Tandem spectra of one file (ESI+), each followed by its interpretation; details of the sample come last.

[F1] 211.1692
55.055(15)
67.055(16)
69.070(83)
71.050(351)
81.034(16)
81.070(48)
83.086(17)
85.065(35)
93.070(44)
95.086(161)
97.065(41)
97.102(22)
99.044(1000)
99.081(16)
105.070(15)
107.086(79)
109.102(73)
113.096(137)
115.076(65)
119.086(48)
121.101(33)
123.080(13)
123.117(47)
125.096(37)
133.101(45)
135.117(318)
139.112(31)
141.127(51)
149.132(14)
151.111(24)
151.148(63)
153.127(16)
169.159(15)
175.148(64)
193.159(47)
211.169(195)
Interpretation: Composition C13H23O2+; not identified further. tR 437 s.
Assigned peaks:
  69.070 C5H9+
  71.050 C4H7O+
  81.070 C6H9+
  93.070 C7H9+
  95.086 C7H11+
  97.065 C6H9O+
  99.044 C5H7O2+
  107.086 C8H11+
  109.102 C8H13+
  113.096 C7H13O+ loss of C6H10O
  115.076 C6H11O2+ loss of C7H12
  123.117 C9H15+ loss of C4H8O2
  133.101 C10H13+ loss of C3H10O2
  135.117 C10H15+ loss of C3H8O2
  141.127 C9H17O+ loss of C4H6O
  151.148 C11H19+ loss of C2H4O2
  175.148 C13H19+ loss of 2 H2O
  193.159 C13H21O+ loss of H2O
  211.169 C13H23O2+ (precursor)

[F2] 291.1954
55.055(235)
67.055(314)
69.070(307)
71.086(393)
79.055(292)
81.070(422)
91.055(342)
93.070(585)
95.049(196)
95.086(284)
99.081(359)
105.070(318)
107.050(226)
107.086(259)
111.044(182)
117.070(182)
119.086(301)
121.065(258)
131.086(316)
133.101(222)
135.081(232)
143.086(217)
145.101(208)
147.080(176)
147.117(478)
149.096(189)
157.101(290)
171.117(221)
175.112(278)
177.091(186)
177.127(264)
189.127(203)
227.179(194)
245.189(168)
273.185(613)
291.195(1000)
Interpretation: Composition C18H27O3+; not identified further. tR 437 s.
Assigned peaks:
  55.055 C4H7+
  67.055 C5H7+
  69.070 C5H9+
  71.086 C5H11+
  79.055 C6H7+
  81.070 C6H9+
  91.055 C7H7+
  93.070 C7H9+
  95.049 C6H7O+
  95.086 C7H11+
  99.081 C6H11O+
  105.070 C8H9+
  107.050 C7H7O+
  107.086 C8H11+
  111.044 C6H7O2+
  117.070 C9H9+
  119.086 C9H11+
  121.065 C8H9O+
  131.086 C10H11+
  133.101 C10H13+
  135.081 C9H11O+
  143.086 C11H11+
  145.101 C11H13+
  147.080 C10H11O+
  147.117 C11H15+
  149.096 C10H13O+
  171.117 C13H15+
  175.112 C12H15O+
  177.091 C11H13O2+
  189.127 C13H17O+
  227.179 C17H23+ loss of CH2O2 + H2O
  273.185 C18H25O2+ loss of H2O
  291.195 C18H27O3+ (precursor)

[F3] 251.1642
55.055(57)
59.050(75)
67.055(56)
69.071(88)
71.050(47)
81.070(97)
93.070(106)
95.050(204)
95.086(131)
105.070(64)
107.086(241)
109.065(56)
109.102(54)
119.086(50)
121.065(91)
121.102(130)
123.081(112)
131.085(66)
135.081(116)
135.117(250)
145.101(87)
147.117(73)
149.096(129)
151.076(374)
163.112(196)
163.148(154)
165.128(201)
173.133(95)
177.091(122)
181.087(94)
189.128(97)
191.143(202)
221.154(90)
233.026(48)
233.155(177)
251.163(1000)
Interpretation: Not annotated. tR 438 s.

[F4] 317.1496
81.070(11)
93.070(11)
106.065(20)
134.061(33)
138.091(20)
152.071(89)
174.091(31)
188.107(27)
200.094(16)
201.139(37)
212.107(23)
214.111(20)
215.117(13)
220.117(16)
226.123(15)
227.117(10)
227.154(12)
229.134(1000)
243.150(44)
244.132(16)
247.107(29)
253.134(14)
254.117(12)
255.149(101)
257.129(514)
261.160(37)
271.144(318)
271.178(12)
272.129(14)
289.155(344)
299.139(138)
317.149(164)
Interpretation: Ion C17H21N2O4+, likely [M+H]+ of C17H20N2O4; structure open. Class: Tetrapyrroles and derivatives. tR 440 s.
Assigned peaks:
  152.071 C8H10NO2+
  229.134 C14H17N2O+ loss of C3H4O3
  243.150 C15H19N2O+ loss of C2H2O3
  255.149 C16H19N2O+ loss of CH2O3
  257.129 C15H17N2O2+ loss of C2H4O2
  271.144 C16H19N2O2+ loss of CH2O2
  289.155 C16H21N2O3+ loss of CO
  317.149 C17H21N2O4+ (precursor)
Chance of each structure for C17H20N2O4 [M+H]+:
  CCC1=C(C)C(=O)NC1=Cc1[nH]c(C=O)c(CCC(=O)O)c1C (in silico) 0.11
  CCC1=C(C)C(=Cc2[nH]c(C=O)c(CCC(=O)O)c2C)NC1=O (in silico) 0.05
  something else 0.84

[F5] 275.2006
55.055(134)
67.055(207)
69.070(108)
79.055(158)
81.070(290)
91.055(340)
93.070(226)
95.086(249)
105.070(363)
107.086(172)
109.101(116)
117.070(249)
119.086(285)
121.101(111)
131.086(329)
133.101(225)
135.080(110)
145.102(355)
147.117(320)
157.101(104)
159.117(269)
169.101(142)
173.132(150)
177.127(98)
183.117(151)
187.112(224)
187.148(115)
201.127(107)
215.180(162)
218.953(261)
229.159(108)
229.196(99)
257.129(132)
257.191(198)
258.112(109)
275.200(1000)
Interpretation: Composition C18H27O2+; not identified further. tR 441 s.
Assigned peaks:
  55.055 C4H7+
  67.055 C5H7+
  69.070 C5H9+
  79.055 C6H7+
  81.070 C6H9+
  91.055 C7H7+
  93.070 C7H9+
  95.086 C7H11+
  105.070 C8H9+
  107.086 C8H11+
  109.101 C8H13+
  117.070 C9H9+
  119.086 C9H11+
  121.101 C9H13+
  131.086 C10H11+
  133.101 C10H13+
  135.080 C9H11O+
  145.102 C11H13+
  147.117 C11H15+
  159.117 C12H15+
  173.132 C13H17+
  177.127 C12H17O+ loss of C6H10O
  187.112 C13H15O+ loss of C5H12O
  215.180 C16H23+ loss of C2H4O2
  229.159 C16H21O+ loss of C2H6O
  229.196 C17H25+ loss of CH2O2
  257.191 C18H25O+ loss of H2O
  275.200 C18H27O2+ (precursor)

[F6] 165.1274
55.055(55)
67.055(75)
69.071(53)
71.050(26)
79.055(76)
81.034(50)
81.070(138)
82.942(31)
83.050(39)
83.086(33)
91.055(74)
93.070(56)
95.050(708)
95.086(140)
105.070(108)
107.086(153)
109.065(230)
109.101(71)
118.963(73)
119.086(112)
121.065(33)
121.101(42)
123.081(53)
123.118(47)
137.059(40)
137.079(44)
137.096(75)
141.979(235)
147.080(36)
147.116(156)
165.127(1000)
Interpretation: Composition C11H17O+; not identified further. tR 441 s.
Assigned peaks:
  55.055 C4H7+
  67.055 C5H7+ loss of C6H10O
  69.071 C5H9+ loss of C6H8O
  79.055 C6H7+ loss of C5H10O
  81.034 C5H5O+ loss of C6H12
  81.070 C6H9+ loss of C5H8O
  83.050 C5H7O+ loss of C6H10
  83.086 C6H11+ loss of C5H6O
  91.055 C7H7+ loss of C4H10O
  93.070 C7H9+ loss of C4H8O
  95.050 C6H7O+ loss of C5H10
  95.086 C7H11+ loss of C4H6O
  105.070 C8H9+ loss of C3H8O
  107.086 C8H11+ loss of C3H6O
  109.065 C7H9O+ loss of C4H8
  109.101 C8H13+ loss of C3H4O
  119.086 C9H11+ loss of C2H6O
  121.065 C8H9O+ loss of C3H8
  121.101 C9H13+ loss of C2H4O
  123.081 C8H11O+ loss of C3H6
  123.118 C9H15+ loss of C2H2O
  137.096 C9H13O+ loss of C2H4
  165.127 C11H17O+ (precursor)

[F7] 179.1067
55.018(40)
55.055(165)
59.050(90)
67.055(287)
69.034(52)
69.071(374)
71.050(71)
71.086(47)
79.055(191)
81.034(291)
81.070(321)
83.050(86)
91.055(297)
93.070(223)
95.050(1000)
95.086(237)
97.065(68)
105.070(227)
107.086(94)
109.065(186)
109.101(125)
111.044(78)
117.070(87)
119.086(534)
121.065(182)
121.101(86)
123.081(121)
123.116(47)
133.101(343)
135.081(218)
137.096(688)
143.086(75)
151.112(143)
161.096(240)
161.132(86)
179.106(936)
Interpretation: Composition C11H15O2+; not identified further. tR 442 s.
Assigned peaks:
  55.018 C3H3O+
  55.055 C4H7+
  59.050 C3H7O+
  67.055 C5H7+
  69.034 C4H5O+
  69.071 C5H9+
  71.050 C4H7O+
  71.086 C5H11+
  79.055 C6H7+
  81.034 C5H5O+ loss of C6H10O
  81.070 C6H9+ loss of C5H6O2
  83.050 C5H7O+ loss of C6H8O
  91.055 C7H7+ loss of C4H8O2
  93.070 C7H9+ loss of C4H6O2
  95.050 C6H7O+ loss of C5H8O
  95.086 C7H11+ loss of C4H4O2
  97.065 C6H9O+ loss of C5H6O
  105.070 C8H9+ loss of C3H6O2
  107.086 C8H11+ loss of C3H4O2
  109.065 C7H9O+ loss of C4H6O
  109.101 C8H13+ loss of C3H2O2
  111.044 C6H7O2+ loss of C5H8
  117.070 C9H9+ loss of C2H6O2
  119.086 C9H11+ loss of C2H4O2
  121.065 C8H9O+ loss of C3H6O
  121.101 C9H13+ loss of C2H2O2
  123.081 C8H11O+ loss of C3H4O
  123.116 C9H15+ loss of C2O2
  133.101 C10H13+ loss of CH2O2
  135.081 C9H11O+ loss of C2H4O
  137.096 C9H13O+ loss of C2H2O
  143.086 C11H11+ loss of 2 H2O
  151.112 C10H15O+ loss of CO
  161.096 C11H13O+ loss of H2O
  179.106 C11H15O2+ (precursor)

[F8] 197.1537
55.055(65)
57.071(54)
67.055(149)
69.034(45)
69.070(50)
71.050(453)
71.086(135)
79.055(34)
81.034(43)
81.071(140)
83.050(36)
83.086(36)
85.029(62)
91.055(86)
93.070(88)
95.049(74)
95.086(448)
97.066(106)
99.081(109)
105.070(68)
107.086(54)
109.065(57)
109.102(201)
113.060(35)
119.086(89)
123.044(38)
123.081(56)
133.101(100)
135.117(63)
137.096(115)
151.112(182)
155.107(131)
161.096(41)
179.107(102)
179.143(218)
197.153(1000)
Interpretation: Composition C12H21O2+; not identified further. tR 443 s.
Assigned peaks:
  55.055 C4H7+
  57.071 C4H9+
  67.055 C5H7+
  69.034 C4H5O+
  69.070 C5H9+
  71.050 C4H7O+
  71.086 C5H11+
  79.055 C6H7+
  81.034 C5H5O+
  81.071 C6H9+
  83.050 C5H7O+
  83.086 C6H11+
  85.029 C4H5O2+
  91.055 C7H7+
  93.070 C7H9+
  95.049 C6H7O+
  95.086 C7H11+
  97.066 C6H9O+
  99.081 C6H11O+ loss of C6H10O
  105.070 C8H9+ loss of C4H12O2
  107.086 C8H11+ loss of C4H10O2
  109.065 C7H9O+ loss of C5H12O
  109.102 C8H13+ loss of C4H8O2
  113.060 C6H9O2+ loss of C6H12
  119.086 C9H11+ loss of C3H10O2
  123.081 C8H11O+ loss of C4H10O
  133.101 C10H13+ loss of C2H8O2
  135.117 C10H15+ loss of C2H6O2
  137.096 C9H13O+ loss of C3H8O
  151.112 C10H15O+ loss of C2H6O
  155.107 C9H15O2+ loss of C3H6
  179.143 C12H19O+ loss of H2O
  197.153 C12H21O2+ (precursor)

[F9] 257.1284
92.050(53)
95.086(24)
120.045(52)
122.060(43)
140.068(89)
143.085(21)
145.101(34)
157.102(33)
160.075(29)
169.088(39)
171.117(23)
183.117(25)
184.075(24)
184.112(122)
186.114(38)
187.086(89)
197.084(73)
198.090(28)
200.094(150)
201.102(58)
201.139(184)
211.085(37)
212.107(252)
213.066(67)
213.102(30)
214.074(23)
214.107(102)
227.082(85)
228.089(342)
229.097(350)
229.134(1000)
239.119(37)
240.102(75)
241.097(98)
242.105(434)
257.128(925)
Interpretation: Composition C15H17N2O2+; not identified further. Possibly formed in the source. tR 444 s.
Assigned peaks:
  92.050 C6H6N+
  120.045 C7H6NO+
  122.060 C7H8NO+
  184.112 C13H14N+ loss of C2H3NO2
  187.086 C11H11N2O+ loss of C4H6O
  201.102 C12H13N2O+ loss of C3H4O
  201.139 C13H17N2+ loss of C2O2
  212.107 C14H14NO+ loss of CH3NO
  213.066 C12H9N2O2+ loss of C3H8
  227.082 C13H11N2O2+ loss of C2H6
  228.089 C13H12N2O2+•
  229.097 C13H13N2O2+ loss of C2H4
  229.134 C14H17N2O+ loss of CO
  240.102 C15H14NO2+ loss of NH3
  241.097 C14H13N2O2+ loss of CH4
  242.105 C14H14N2O2+•
  257.128 C15H17N2O2+ (precursor)

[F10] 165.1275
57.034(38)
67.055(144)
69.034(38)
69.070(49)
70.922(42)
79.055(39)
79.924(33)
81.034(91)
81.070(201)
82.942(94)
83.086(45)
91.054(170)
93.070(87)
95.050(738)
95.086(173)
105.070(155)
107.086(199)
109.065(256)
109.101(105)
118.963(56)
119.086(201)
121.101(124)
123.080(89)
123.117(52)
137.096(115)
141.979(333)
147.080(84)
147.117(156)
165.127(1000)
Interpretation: Composition C11H17O+; not identified further. tR 446 s.
Assigned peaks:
  57.034 C3H5O+
  67.055 C5H7+ loss of C6H10O
  69.034 C4H5O+ loss of C7H12
  69.070 C5H9+ loss of C6H8O
  79.055 C6H7+ loss of C5H10O
  81.034 C5H5O+ loss of C6H12
  81.070 C6H9+ loss of C5H8O
  83.086 C6H11+ loss of C5H6O
  91.054 C7H7+ loss of C4H10O
  93.070 C7H9+ loss of C4H8O
  95.050 C6H7O+ loss of C5H10
  95.086 C7H11+ loss of C4H6O
  105.070 C8H9+ loss of C3H8O
  107.086 C8H11+ loss of C3H6O
  109.065 C7H9O+ loss of C4H8
  109.101 C8H13+ loss of C3H4O
  119.086 C9H11+ loss of C2H6O
  121.101 C9H13+ loss of C2H4O
  123.080 C8H11O+ loss of C3H6
  123.117 C9H15+ loss of C2H2O
  137.096 C9H13O+ loss of C2H4
  147.117 C11H15+ loss of H2O
  165.127 C11H17O+ (precursor)

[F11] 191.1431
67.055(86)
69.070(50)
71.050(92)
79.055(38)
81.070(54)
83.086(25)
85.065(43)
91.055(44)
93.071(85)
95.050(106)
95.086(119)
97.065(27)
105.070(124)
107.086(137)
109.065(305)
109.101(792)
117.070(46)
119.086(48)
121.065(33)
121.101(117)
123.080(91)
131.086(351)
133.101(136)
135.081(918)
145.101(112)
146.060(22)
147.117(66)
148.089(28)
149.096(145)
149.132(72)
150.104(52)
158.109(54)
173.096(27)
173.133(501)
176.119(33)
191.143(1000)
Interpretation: Composition C13H19O+; not identified further. tR 448 s.
Assigned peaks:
  67.055 C5H7+
  69.070 C5H9+
  71.050 C4H7O+
  79.055 C6H7+
  81.070 C6H9+
  85.065 C5H9O+
  91.055 C7H7+
  93.071 C7H9+ loss of C6H10O
  95.050 C6H7O+ loss of C7H12
  95.086 C7H11+ loss of C6H8O
  105.070 C8H9+ loss of C5H10O
  107.086 C8H11+ loss of C5H8O
  109.065 C7H9O+ loss of C6H10
  109.101 C8H13+ loss of C5H6O
  117.070 C9H9+ loss of C4H10O
  119.086 C9H11+ loss of C4H8O
  121.101 C9H13+ loss of C4H6O
  123.080 C8H11O+ loss of C5H8
  131.086 C10H11+ loss of C3H8O
  133.101 C10H13+ loss of C3H6O
  135.081 C9H11O+ loss of C4H8
  145.101 C11H13+ loss of C2H6O
  147.117 C11H15+ loss of C2H4O
  149.096 C10H13O+ loss of C3H6
  149.132 C11H17+ loss of C2H2O
  173.133 C13H17+ loss of H2O
  191.143 C13H19O+ (precursor)

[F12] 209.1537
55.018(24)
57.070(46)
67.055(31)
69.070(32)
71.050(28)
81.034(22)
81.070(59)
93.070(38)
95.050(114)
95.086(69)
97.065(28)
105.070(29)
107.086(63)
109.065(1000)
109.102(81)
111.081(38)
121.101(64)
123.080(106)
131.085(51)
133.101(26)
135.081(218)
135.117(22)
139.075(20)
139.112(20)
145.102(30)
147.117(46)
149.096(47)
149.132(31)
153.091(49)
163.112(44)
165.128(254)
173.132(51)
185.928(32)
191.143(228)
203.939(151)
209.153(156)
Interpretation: Composition C13H21O2+; not identified further. tR 448 s.
Assigned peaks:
  57.070 C4H9+
  81.070 C6H9+
  95.050 C6H7O+
  95.086 C7H11+
  107.086 C8H11+
  109.065 C7H9O+
  109.102 C8H13+
  121.101 C9H13+ loss of C4H8O2
  123.080 C8H11O+ loss of C5H10O
  131.085 C10H11+ loss of C3H10O2
  135.081 C9H11O+ loss of C4H10O
  147.117 C11H15+ loss of C2H6O2
  149.096 C10H13O+ loss of C3H8O
  153.091 C9H13O2+ loss of C4H8
  163.112 C11H15O+ loss of C2H6O
  165.128 C11H17O+ loss of C2H4O
  173.132 C13H17+ loss of 2 H2O
  191.143 C13H19O+ loss of H2O
  209.153 C13H21O2+ (precursor)

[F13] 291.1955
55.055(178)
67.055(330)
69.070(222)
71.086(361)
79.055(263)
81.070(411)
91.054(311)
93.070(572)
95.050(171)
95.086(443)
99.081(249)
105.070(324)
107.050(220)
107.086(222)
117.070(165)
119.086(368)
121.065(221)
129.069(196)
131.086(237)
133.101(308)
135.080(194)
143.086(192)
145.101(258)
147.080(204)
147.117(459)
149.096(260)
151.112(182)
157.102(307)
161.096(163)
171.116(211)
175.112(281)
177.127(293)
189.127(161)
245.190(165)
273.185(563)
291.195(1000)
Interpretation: Composition C18H27O3+; not identified further. tR 448 s.
Assigned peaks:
  55.055 C4H7+
  67.055 C5H7+
  69.070 C5H9+
  71.086 C5H11+
  79.055 C6H7+
  81.070 C6H9+
  91.054 C7H7+
  93.070 C7H9+
  95.050 C6H7O+
  95.086 C7H11+
  99.081 C6H11O+
  105.070 C8H9+
  107.050 C7H7O+
  107.086 C8H11+
  117.070 C9H9+
  119.086 C9H11+
  121.065 C8H9O+
  129.069 C10H9+
  131.086 C10H11+
  133.101 C10H13+
  135.080 C9H11O+
  143.086 C11H11+
  145.101 C11H13+
  147.080 C10H11O+
  147.117 C11H15+
  149.096 C10H13O+
  151.112 C10H15O+
  157.102 C12H13+
  161.096 C11H13O+
  175.112 C12H15O+
  177.127 C12H17O+
  189.127 C13H17O+
  245.190 C17H25O+ loss of CH2O2
  273.185 C18H25O2+ loss of H2O
  291.195 C18H27O3+ (precursor)

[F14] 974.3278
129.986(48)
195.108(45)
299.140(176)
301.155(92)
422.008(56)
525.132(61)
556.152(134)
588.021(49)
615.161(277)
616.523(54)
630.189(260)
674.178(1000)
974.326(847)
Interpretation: Not annotated. tR 448 s.

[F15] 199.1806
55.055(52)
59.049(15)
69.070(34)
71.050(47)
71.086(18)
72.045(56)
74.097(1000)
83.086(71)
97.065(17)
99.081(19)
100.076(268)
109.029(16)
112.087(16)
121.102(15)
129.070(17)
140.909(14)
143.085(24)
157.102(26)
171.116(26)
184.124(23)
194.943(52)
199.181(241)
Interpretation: Ion C11H23N2O+, likely [M+H]+ of C11H22N2O; structure open. Class: Organic carbonic acids and derivatives. tR 449 s.
Assigned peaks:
  55.055 C4H7+
  71.050 C4H7O+
  72.045 C3H6NO+
  74.097 C4H12N+
  83.086 C6H11+
  100.076 C5H10NO+ loss of C6H13N
  199.181 C11H23N2O+ (precursor)
Chance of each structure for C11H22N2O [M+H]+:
  3-cyclohexyl-1,1-diethylurea, CCN(CC)C(=O)NC1CCCCC1 0.20
  something else 0.80

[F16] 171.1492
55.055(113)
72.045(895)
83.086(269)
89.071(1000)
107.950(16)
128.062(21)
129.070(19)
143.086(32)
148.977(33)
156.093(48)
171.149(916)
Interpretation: Ion C9H19N2O+, likely [M+H]+ of C9H18N2O; structure open. tR 449 s.
Assigned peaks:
  55.055 C4H7+
  72.045 C3H6NO+ loss of C6H13N
  83.086 C6H11+ loss of C3H8N2O
  89.071 C3H9N2O+ loss of C6H10
  171.149 C9H19N2O+ (precursor)
Chance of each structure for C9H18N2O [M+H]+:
  3-Cyclohexyl-1,1-dimethylurea, CN(C)C(=O)NC1CCCCC1 0.28
  something else 0.72

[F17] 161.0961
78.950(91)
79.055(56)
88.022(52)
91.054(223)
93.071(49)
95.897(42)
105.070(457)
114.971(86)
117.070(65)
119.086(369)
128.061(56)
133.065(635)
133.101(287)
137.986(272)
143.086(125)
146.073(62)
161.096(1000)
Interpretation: Composition C11H13O+; not identified further. tR 450 s.
Assigned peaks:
  79.055 C6H7+ loss of C5H6O
  91.054 C7H7+ loss of C4H6O
  93.071 C7H9+ loss of C4H4O
  105.070 C8H9+ loss of C3H4O
  117.070 C9H9+ loss of C2H4O
  119.086 C9H11+ loss of C2H2O
  133.065 C9H9O+ loss of C2H4
  133.101 C10H13+ loss of CO
  143.086 C11H11+ loss of H2O
  161.096 C11H13O+ (precursor)

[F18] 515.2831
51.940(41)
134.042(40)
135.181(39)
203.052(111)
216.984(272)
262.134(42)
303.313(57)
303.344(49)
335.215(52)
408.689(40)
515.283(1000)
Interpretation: Unknown. tR 452 s.

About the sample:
Species: Synechococcus sp. PCC 7502
Instrument: Q Exactive HF
Extract: solid phase extraction
Setting: shaking flask culture
Material: culture supernatant
Title: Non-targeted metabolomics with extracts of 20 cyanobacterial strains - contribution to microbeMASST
Keywords: Cyanobacteria, Non-targeted metabolomics
